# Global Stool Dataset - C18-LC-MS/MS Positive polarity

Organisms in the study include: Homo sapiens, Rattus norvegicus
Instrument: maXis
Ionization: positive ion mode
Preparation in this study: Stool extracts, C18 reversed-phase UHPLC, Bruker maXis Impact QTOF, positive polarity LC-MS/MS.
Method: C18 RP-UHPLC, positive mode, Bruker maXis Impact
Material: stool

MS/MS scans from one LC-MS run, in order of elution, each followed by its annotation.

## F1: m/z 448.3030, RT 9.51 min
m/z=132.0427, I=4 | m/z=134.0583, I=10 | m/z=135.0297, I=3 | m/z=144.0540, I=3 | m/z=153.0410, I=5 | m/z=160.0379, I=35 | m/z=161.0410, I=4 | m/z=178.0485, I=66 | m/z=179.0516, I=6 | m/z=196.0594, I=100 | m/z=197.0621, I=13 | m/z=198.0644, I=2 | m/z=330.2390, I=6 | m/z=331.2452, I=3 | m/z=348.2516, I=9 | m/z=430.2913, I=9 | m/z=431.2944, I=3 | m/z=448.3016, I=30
The ion is C26H42NO5+.
Peak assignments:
  448.3016 C26H42NO5+ precursor
  430.2913 C26H40NO4+
  348.2516 C21H34NO3+
  196.0594 C9H10NO4+
  178.0485 C9H8NO3+
  160.0379 C9H6NO2+
  134.0583 C8H8NO+

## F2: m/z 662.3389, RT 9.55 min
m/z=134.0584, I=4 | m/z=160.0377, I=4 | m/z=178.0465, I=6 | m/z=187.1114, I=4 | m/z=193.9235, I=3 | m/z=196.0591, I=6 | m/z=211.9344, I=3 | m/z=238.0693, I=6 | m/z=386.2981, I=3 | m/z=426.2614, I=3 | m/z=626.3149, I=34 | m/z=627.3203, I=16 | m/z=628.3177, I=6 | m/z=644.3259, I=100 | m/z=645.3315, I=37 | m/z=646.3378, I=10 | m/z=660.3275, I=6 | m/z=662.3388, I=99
Best formula C38H45F2N3O5 as [M+H]+; not identified further.
Peak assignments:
  662.3388 C38H46F2N3O5+ precursor
  644.3259 C38H44F2N3O4+
  628.3177 C37H43FN3O5+
  626.3149 C38H42F2N3O3+
  238.0693 C11H12NO5+
  196.0591 C9H10NO4+
  178.0465 C10H6F2N+
  160.0377 C9H6NO2+

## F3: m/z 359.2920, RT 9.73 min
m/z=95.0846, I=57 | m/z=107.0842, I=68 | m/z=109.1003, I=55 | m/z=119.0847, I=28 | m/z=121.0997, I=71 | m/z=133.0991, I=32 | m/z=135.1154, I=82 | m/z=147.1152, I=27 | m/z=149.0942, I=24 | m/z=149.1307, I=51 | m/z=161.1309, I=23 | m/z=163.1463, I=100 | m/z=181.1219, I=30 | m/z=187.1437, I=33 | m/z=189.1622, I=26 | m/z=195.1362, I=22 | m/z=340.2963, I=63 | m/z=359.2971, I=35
The ion is C24H39O2+.
Peak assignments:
  359.2971 C24H39O2+ precursor
  195.1362 C12H19O2+
  189.1622 C14H21+
  181.1219 C11H17O2+
  163.1463 C12H19+
  161.1309 C12H17+
  147.1152 C11H15+
  135.1154 C10H15+
  121.0997 C9H13+
  119.0847 C9H11+
  109.1003 C8H13+
  107.0842 C8H11+
  95.0846 C7H11+

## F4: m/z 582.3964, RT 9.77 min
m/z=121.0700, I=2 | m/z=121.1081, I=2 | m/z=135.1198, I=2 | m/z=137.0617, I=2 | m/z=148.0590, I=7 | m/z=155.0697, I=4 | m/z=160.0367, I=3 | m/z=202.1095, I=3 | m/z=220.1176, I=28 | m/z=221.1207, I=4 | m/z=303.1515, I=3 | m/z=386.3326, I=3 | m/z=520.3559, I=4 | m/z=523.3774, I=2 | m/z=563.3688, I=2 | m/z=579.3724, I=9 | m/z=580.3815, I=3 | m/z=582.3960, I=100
No confident match or formula.

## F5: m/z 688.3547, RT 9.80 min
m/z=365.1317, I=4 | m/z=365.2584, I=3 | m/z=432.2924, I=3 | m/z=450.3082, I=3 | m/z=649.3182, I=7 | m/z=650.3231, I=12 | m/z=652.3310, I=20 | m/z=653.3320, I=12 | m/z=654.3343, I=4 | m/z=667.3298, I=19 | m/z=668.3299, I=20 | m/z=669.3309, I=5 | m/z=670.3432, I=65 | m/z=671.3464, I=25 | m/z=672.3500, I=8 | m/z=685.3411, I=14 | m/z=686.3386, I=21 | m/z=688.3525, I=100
Best formula C40H47F2N3O5 as [M+H]+; not identified further.
Peak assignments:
  688.3525 C40H48F2N3O5+ precursor
  670.3432 C40H46F2N3O4+
  653.3320 C40H46FN2O5+
  652.3310 C40H44F2N3O3+

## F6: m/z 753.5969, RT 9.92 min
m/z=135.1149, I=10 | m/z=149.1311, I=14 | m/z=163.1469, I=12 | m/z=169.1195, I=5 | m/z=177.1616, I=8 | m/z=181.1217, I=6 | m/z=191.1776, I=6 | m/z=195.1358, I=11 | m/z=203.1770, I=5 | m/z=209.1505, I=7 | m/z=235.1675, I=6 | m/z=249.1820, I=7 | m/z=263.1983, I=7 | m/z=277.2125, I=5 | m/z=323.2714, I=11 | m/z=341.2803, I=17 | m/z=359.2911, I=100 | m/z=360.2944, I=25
The ion is C48H81O6+. Likely class: Steroids and steroid derivatives.
Peak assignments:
  359.2911 C24H39O2+
  341.2803 C24H37O+
  323.2714 C24H35+
  263.1983 C17H27O2+
  235.1675 C15H23O2+
  195.1358 C12H19O2+
  191.1776 C14H23+
  181.1217 C11H17O2+
  163.1469 C12H19+
  149.1311 C11H17+

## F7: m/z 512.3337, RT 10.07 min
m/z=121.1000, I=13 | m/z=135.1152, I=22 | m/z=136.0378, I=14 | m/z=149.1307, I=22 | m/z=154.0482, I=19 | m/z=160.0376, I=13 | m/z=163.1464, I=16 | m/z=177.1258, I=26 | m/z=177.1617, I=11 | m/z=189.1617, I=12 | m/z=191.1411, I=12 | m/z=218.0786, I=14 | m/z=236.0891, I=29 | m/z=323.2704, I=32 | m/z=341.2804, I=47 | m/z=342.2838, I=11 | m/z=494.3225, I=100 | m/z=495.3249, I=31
C31H46NO5+; most likely C31H45NO5 as [M+H]+. No structure assigned.
Peak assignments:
  494.3225 C31H44NO4+
  341.2804 C24H37O+
  323.2704 C24H35+
  236.0891 C12H14NO4+
  191.1411 C13H19O+
  189.1617 C14H21+
  177.1258 C12H17O+
  163.1464 C12H19+
  160.0376 C9H6NO2+
  154.0482 C7H8NO3+
  136.0378 C7H6NO2+
  135.1152 C10H15+
  121.1000 C9H13+
Ranked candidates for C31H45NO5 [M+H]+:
  CC(CCC(=O)Nc1ccc(O)c(C(=O)O)c1)C1CCC2C3CCC4CC(O)CCC4(C)C3CCC12C (in silico) 0.20
  CC(CCC(=O)Nc1ccc(O)c(C(=O)O)c1)C1CCC2C3C(O)CC4CCCCC4(C)C3CCC12C 0.05
  none of these 0.75

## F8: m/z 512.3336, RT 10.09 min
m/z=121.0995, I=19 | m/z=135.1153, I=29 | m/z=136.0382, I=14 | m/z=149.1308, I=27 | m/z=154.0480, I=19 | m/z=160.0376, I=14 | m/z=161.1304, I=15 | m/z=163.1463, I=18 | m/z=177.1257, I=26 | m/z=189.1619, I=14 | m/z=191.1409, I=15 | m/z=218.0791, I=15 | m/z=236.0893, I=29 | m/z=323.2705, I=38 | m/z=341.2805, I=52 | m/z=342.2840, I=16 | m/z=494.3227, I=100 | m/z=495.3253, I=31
C31H46NO5+; most likely C31H45NO5 as [M+H]+. No structure assigned.
Peak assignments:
  494.3227 C31H44NO4+
  341.2805 C24H37O+
  323.2705 C24H35+
  236.0893 C12H14NO4+
  218.0791 C12H12NO3+
  191.1409 C13H19O+
  189.1619 C14H21+
  177.1257 C12H17O+
  163.1463 C12H19+
  160.0376 C9H6NO2+
  149.1308 C11H17+
  136.0382 C7H6NO2+
  135.1153 C10H15+
  121.0995 C9H13+
Ranked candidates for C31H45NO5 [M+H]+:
  CC(CCC(=O)Nc1ccc(O)c(C(=O)O)c1)C1CCC2C3CCC4CC(O)CCC4(C)C3CCC12C (in silico) 0.20
  CC(CCC(=O)Nc1ccc(O)c(C(=O)O)c1)C1CCC2C3C(O)CC4CCCCC4(C)C3CCC12C 0.05
  none of these 0.75

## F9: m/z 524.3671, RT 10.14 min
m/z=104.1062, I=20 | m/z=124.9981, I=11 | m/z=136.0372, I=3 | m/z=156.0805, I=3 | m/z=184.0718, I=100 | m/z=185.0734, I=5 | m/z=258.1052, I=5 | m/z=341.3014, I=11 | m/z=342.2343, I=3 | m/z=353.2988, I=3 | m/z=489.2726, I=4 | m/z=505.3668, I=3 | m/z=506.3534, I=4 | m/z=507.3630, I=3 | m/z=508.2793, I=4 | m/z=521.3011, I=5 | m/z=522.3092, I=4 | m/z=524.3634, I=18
lysophosphatidylcholine; LPC 18:0; C26H54NO7P; [M+H]+.
Peak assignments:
  524.3634 C26H55NO7P+ precursor
  341.3014 C21H41O3+
  184.0718 C5H15NO4P+
  104.1062 C5H14NO+

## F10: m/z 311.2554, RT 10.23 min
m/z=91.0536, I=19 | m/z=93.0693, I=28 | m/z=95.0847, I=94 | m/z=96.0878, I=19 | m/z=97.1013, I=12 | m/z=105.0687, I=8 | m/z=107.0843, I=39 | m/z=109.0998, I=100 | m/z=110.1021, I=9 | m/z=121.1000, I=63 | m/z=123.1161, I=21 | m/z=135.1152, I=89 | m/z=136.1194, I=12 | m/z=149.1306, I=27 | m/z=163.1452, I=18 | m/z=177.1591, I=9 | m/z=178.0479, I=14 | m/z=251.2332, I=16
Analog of Avocadene 2-acetate (C=CCCCCCCCCCCCC(O)CC(CO)OC(C)=O); mass difference -18.0106, -H2O. Ion formula C19H35O3+. The link is tentative.
Peak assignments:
  135.1152 C10H15+
  123.1161 C9H15+
  121.1000 C9H13+
  109.0998 C8H13+
  107.0843 C8H11+
  105.0687 C8H9+
  97.1013 C7H13+
  95.0847 C7H11+
  93.0693 C7H9+
  91.0536 C7H7+

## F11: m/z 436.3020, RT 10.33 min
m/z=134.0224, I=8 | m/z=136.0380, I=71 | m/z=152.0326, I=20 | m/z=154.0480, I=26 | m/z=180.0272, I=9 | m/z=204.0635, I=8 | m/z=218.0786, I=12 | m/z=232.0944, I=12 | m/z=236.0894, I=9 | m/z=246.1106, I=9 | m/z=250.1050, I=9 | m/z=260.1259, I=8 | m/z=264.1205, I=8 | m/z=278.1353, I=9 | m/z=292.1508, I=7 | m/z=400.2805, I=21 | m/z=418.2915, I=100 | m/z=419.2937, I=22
C25H42NO5+; most likely C25H41NO5 as [M+H]+. No structure assigned.
Peak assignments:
  418.2915 C25H40NO4+
  400.2805 C25H38NO3+
  264.1205 C14H18NO4+
  250.1050 C13H16NO4+
  236.0894 C12H14NO4+
  232.0944 C13H14NO3+
  204.0635 C11H10NO3+
  180.0272 C8H6NO4+
  152.0326 C7H6NO3+
  136.0380 C7H6NO2+
  134.0224 C7H4NO2+
Ranked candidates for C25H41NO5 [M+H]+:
  CCCCCCC(O)CCCCCCCCCCC(=O)Nc1ccc(O)c(C(=O)O)c1 (in silico) 0.21
  none of these 0.79

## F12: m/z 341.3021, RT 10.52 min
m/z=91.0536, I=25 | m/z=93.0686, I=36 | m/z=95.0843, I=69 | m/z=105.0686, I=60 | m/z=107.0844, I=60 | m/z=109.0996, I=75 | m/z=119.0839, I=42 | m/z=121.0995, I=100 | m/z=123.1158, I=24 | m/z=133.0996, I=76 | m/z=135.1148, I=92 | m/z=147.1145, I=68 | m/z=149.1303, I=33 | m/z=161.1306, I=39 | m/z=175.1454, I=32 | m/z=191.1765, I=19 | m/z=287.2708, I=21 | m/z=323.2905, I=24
C21H41O3+; most likely C21H40O3 as [M+H]+. No structure assigned.
Peak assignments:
  287.2708 C21H35+
  133.0996 C10H13+
  123.1158 C9H15+
  121.0995 C9H13+
  119.0839 C9H11+
  109.0996 C8H13+
  107.0844 C8H11+
  105.0686 C8H9+
  95.0843 C7H11+
  93.0686 C7H9+
  91.0536 C7H7+

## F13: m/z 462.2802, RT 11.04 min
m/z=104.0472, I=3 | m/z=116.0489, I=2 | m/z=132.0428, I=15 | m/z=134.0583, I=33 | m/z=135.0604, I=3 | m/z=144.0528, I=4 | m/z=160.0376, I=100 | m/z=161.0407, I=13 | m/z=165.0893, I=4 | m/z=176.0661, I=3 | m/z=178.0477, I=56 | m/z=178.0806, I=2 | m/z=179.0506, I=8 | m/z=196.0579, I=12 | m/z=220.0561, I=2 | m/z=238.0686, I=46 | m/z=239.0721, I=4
Unassigned.

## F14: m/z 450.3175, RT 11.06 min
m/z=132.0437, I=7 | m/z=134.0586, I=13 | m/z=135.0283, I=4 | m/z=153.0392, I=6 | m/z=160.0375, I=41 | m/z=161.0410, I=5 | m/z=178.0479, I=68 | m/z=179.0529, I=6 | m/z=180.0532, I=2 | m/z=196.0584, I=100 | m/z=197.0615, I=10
No confident match or formula.

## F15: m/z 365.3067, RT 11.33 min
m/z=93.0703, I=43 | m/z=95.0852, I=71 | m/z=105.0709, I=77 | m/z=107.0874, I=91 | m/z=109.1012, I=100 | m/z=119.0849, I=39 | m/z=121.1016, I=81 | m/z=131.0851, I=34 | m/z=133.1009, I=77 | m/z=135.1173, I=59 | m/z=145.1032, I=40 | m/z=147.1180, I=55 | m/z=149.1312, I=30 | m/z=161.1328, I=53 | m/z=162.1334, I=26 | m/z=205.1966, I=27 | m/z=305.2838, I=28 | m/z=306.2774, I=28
The ion is C23H41O3+.
Peak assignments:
  305.2838 C21H37O+
  161.1328 C12H17+
  149.1312 C11H17+
  135.1173 C10H15+
  133.1009 C10H13+
  131.0851 C10H11+
  121.1016 C9H13+
  119.0849 C9H11+
  109.1012 C8H13+
  95.0852 C7H11+
  93.0703 C7H9+

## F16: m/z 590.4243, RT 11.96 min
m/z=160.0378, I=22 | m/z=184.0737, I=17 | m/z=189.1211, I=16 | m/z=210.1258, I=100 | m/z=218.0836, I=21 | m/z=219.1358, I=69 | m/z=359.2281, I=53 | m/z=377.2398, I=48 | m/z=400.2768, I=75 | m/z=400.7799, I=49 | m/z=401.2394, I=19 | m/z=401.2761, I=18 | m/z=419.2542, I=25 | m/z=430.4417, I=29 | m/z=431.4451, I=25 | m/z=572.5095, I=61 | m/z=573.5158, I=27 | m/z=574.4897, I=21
Unknown.

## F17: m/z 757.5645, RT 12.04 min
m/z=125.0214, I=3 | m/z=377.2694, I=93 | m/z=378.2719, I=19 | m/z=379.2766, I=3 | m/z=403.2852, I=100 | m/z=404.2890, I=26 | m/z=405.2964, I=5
Unassigned.

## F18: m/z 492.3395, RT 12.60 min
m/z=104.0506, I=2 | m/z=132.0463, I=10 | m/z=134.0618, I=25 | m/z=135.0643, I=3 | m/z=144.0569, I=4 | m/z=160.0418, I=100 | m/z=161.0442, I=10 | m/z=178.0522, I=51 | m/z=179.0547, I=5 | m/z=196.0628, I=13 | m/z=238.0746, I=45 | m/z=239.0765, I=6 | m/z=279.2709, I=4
No confident match or formula.

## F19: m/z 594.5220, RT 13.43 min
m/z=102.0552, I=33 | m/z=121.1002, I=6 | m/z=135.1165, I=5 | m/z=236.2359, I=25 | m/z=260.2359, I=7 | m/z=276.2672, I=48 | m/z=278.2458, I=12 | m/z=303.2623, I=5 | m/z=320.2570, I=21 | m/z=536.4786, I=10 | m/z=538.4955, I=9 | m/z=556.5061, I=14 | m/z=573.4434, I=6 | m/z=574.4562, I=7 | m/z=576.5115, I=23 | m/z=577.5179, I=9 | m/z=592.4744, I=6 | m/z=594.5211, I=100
Precursor ion composition C40H68NO2+; no structure assigned.
Peak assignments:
  594.5211 C40H68NO2+ precursor
  576.5115 C40H66NO+
  556.5061 C37H66NO2+
  538.4955 C37H64NO+
  536.4786 C37H62NO+
  320.2570 C20H34NO2+
  278.2458 C18H32NO+
  276.2672 C19H34N+
  260.2359 C18H30N+
  236.2359 C16H30N+
  135.1165 C10H15+
  121.1002 C9H13+
  102.0552 C4H8NO2+

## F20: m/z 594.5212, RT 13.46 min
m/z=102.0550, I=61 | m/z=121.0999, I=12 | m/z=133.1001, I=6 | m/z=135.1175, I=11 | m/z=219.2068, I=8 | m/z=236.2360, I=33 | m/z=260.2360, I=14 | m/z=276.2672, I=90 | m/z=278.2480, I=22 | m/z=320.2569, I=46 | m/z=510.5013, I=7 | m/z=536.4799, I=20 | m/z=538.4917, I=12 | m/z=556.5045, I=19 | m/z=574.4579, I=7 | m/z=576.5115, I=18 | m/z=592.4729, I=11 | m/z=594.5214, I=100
Formula only (level 4): ion C40H68NO2+; adduct uncertain.
Peak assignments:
  594.5214 C40H68NO2+ precursor
  576.5115 C40H66NO+
  556.5045 C37H66NO2+
  536.4799 C37H62NO+
  510.5013 C36H64N+
  320.2569 C20H34NO2+
  278.2480 C18H32NO+
  276.2672 C19H34N+
  260.2360 C18H30N+
  236.2360 C16H30N+
  133.1001 C10H13+
  121.0999 C9H13+
  102.0550 C4H8NO2+

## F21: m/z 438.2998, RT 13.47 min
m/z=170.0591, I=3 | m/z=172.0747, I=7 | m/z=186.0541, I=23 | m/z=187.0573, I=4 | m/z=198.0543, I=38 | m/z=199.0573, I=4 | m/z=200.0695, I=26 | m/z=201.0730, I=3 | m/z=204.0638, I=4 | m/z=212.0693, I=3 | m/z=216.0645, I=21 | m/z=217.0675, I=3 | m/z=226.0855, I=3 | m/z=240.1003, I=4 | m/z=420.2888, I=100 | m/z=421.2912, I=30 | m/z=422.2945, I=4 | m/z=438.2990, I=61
The ion is C28H40NO3+.
Peak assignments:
  438.2990 C28H40NO3+ precursor
  420.2888 C28H38NO2+
  240.1003 C15H14NO2+
  216.0645 C12H10NO3+
  200.0695 C12H10NO2+
  198.0543 C12H8NO2+
  186.0541 C11H8NO2+
  172.0747 C11H10NO+
